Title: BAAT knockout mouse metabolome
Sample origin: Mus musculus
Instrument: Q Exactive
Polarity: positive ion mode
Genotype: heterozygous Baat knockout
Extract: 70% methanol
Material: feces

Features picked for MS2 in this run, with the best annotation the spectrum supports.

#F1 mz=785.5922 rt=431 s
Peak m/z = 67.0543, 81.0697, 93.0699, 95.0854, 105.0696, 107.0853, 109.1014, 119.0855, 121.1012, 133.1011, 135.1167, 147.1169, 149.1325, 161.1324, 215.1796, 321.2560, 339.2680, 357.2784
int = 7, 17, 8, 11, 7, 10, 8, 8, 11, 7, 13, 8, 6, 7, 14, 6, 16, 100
label = C5H7+, C6H9+, C7H9+, C7H11+, C8H9+, C8H11+, C8H13+, C9H11+, C9H13+, C10H13+, C10H15+, C11H15+, C11H17+, C12H17+, C16H23+, -, C24H35O+, C24H37O2+
Assignment: The ion is C48H81O8+.
Ranked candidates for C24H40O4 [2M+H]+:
Deoxycholic acid, CC(CCC(=O)O)C1CCC2C3CCC4CC(O)CCC4(C)C3CC(O)C12C 23%
none of these 77%

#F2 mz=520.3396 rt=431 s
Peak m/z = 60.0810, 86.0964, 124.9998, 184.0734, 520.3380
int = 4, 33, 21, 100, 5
label = -, C5H12N+, C2H6O4P+, C5H15NO4P+, precursor
Assignment: C26H50NO7P, seen as [M+H]+: LPC 18:2. Belongs to lysophosphatidylcholine.

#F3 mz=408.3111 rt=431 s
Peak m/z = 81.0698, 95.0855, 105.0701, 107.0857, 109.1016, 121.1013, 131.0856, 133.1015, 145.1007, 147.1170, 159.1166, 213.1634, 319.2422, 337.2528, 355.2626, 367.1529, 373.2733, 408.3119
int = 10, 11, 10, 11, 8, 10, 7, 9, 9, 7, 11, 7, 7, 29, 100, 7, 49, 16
label = C6H9+, C7H11+, C8H9+, C8H11+, C8H13+, C9H13+, C10H11+, C10H13+, C11H13+, C11H15+, C12H15+, C16H21+, C24H31+, C24H33O+, C24H35O2+, -, C24H37O3+, precursor
Assignment: The ion is C24H42NO4+. Likely class: Steroids and steroid derivatives.
